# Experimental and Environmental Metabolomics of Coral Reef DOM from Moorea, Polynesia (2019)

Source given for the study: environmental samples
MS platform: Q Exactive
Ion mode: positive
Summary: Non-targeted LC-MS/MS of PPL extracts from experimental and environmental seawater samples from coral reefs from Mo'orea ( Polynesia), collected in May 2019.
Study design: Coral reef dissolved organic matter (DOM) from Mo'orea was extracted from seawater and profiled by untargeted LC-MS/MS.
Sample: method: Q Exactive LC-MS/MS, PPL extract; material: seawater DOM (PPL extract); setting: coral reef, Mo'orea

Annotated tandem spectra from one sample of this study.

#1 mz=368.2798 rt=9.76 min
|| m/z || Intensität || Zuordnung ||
|| 81.0700 || 27 || C6H9+ ||
|| 85.0648 || 22 || C5H9O+ ||
|| 91.0544 || 15 || C7H7+ ||
|| 93.0699 || 38 || C7H9+ ||
|| 95.0494 || 20 || C6H7O+ ||
|| 95.0856 || 49 || C7H11+ ||
|| 96.0809 || 26 || C6H10N+ ||
|| 97.1013 || 17 || C7H13+ ||
|| 105.0696 || 16 || C8H9+ ||
|| 107.0856 || 34 || C8H11+ ||
|| 109.0649 || 19 || C7H9O+ ||
|| 109.1015 || 16 || C8H13+ ||
|| 110.0965 || 36 || C7H12N+ ||
|| 119.0855 || 21 || C9H11+ ||
|| 121.1012 || 20 ||  ||
|| 125.0962 || 57 || C8H13O+ ||
|| 133.1013 || 23 || C10H13+ ||
|| 135.0802 || 20 || C9H11O+ ||
|| 140.1071 || 100 || C8H14NO+ ||
|| 149.0598 || 35 || C9H9O2+ ||
|| 149.0963 || 19 || C10H13O+ ||
|| 153.0908 || 22 || C9H13O2+ ||
|| 154.1228 || 23 || C9H16NO+ ||
|| 158.1177 || 83 || C8H16NO2+ ||
|| 159.1171 || 18 || C12H15+ ||
|| 163.0755 || 18 || C10H11O2+ ||
|| 172.1338 || 16 || C9H18NO2+ loss of C12H20O2 ||
|| 182.1541 || 21 || C11H20NO+ loss of C10H18O3 ||
|| 200.1648 || 25 || C11H22NO2+ loss of C10H16O2 ||
|| 208.1333 || 45 || C12H18NO2+ loss of C9H20O2 ||
|| 287.2374 || 27 || C20H31O+ loss of CH7NO3 ||
|| 301.2162 || 27 || C20H29O2+ loss of CH9NO2 ||
|| 318.2432 || 29 || C20H32NO2+ loss of CH6O2 ||
|| 333.2429 || 25 || C21H33O3+ loss of H2O + NH3 ||
|| 336.2542 || 21 || C20H34NO3+ loss of CH4O ||
|| 350.2851 || 89 ||  ||
-> Ion formula C21H38NO4+; adduct and structure open.

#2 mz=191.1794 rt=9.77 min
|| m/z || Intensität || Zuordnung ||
|| 79.0545 || 7 || C6H7+ loss of C8H16 ||
|| 83.0857 || 17 || C6H11+ loss of C8H12 ||
|| 91.0543 || 15 || C7H7+ loss of C7H16 ||
|| 93.0700 || 25 || C7H9+ loss of C7H14 ||
|| 95.0856 || 7 || C7H11+ loss of C7H12 ||
|| 105.0700 || 13 || C8H9+ loss of C6H14 ||
|| 107.0856 || 52 || C8H11+ loss of C6H12 ||
|| 109.0649 || 4 ||  ||
|| 109.1012 || 6 || C8H13+ loss of C6H10 ||
|| 119.0856 || 34 || C9H11+ loss of C5H12 ||
|| 120.0935 || 5 ||  ||
|| 121.1013 || 35 ||  ||
|| 131.0854 || 3 ||  ||
|| 133.1013 || 10 || C10H13+ loss of C4H10 ||
|| 135.1169 || 100 || C10H15+ loss of C4H8 ||
|| 137.0962 || 5 ||  ||
|| 145.1014 || 4 ||  ||
|| 149.1327 || 11 || C11H17+ loss of C3H6 ||
|| 173.1325 || 7 ||  ||
|| 191.1796 || 18 || C14H23+ (precursor) ||
-> Ion formula C14H23+; adduct and structure open.

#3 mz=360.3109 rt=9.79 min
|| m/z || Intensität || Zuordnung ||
|| 81.0701 || 38 || C6H9+ ||
|| 83.0857 || 16 || C6H11+ ||
|| 85.0650 || 19 || C5H9O+ ||
|| 88.0762 || 20 ||  ||
|| 93.0700 || 35 || C7H9+ ||
|| 95.0857 || 45 || C7H11+ ||
|| 99.0806 || 16 || C6H11O+ ||
|| 105.0697 || 20 || C8H9+ ||
|| 107.0856 || 37 || C8H11+ ||
|| 109.0649 || 18 || C7H9O+ ||
|| 109.1014 || 44 || C8H13+ ||
|| 111.0804 || 23 || C7H11O+ ||
|| 114.0915 || 17 ||  ||
|| 119.0857 || 19 || C9H11+ ||
|| 121.1011 || 35 ||  ||
|| 123.0807 || 18 || C8H11O+ ||
|| 123.1170 || 19 || C9H15+ ||
|| 125.0962 || 34 || C8H13O+ ||
|| 133.1015 || 24 || C10H13+ ||
|| 135.0804 || 19 || C9H11O+ ||
|| 135.1171 || 57 || C10H15+ ||
|| 141.0914 || 17 || C8H13O2+ ||
|| 145.1014 || 19 || C11H13+ ||
|| 151.0755 || 16 || C9H11O2+ ||
|| 153.0910 || 28 || C9H13O2+ ||
|| 159.1172 || 19 || C12H15+ ||
|| 161.0962 || 17 || C11H13O+ loss of C9H29NO3 ||
|| 163.1117 || 19 || C11H15O+ loss of C9H27NO3 ||
|| 172.9560 || 16 ||  ||
|| 191.1793 || 17 || C14H23+ loss of C6H19NO4 ||
|| 297.1847 || 22 ||  ||
|| 298.3110 || 100 || C19H40NO+ loss of CH2O3 ||
|| 325.1747 || 21 ||  ||
|| 342.3126 || 37 ||  ||
|| 343.0739 || 19 ||  ||
|| 343.1867 || 21 ||  ||
-> Ion formula C20H42NO4+; adduct and structure open.

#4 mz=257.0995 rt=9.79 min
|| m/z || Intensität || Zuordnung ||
|| 105.0336 || 10 || C7H5O+ loss of C9H12S ||
|| 211.0577 || 7 || C14H11S+ loss of C2H6O ||
|| 225.0733 || 12 || C15H13S+ loss of CH4O ||
|| 240.0969 || 100 || C16H16S+• ||
|| 257.0994 || 78 || C16H17OS+ (precursor) ||
-> C16H17OS+; most likely C16H16OS as [M+H]+. No structure assigned.
Ranked candidates for C16H16OS [M+H]+: 3-ethyl-8-methyl-6H-benzo[c]thiochromene 5-oxide, CCc1ccc2c(c1)S(=O)Cc1cc(C)ccc1-2 (0.04); 2,9,9-trimethylthioxanthene 10-oxide, Cc1ccc2c(c1)C(C)(C)c1ccccc1S2=O (0.03); CCc1ccc2c(c1)S(=O)c1cc(CC)ccc1-2 (in silico) (0.03); not listed (0.90)

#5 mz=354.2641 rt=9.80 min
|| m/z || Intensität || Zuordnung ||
|| 81.0701 || 8 || C6H9+ ||
|| 85.0649 || 3 ||  ||
|| 93.0701 || 4 ||  ||
|| 95.0856 || 8 || C7H11+ ||
|| 107.0856 || 4 || C8H11+ ||
|| 109.1013 || 13 || C8H13+ ||
|| 112.0758 || 14 || C6H10NO+ ||
|| 119.0857 || 4 ||  ||
|| 121.1011 || 4 ||  ||
|| 130.0864 || 12 || C6H12NO2+ ||
|| 133.1013 || 3 ||  ||
|| 137.0960 || 4 ||  ||
|| 147.1170 || 5 || C11H15+ ||
|| 154.1228 || 100 || C9H16NO+ ||
|| 159.1169 || 4 ||  ||
|| 172.1333 || 65 || C9H18NO2+ loss of C11H18O2 ||
|| 273.2216 || 10 || C19H29O+ loss of CH7NO3 ||
|| 287.2012 || 4 || C19H27O2+ loss of CH9NO2 ||
|| 301.2164 || 3 ||  ||
|| 304.2274 || 12 || C19H30NO2+ loss of CH6O2 ||
|| 319.2256 || 5 ||  ||
|| 322.2381 || 10 || C19H32NO3+ loss of CH4O ||
|| 336.2595 || 5 ||  ||
-> Ion formula C20H36NO4+; adduct and structure open.
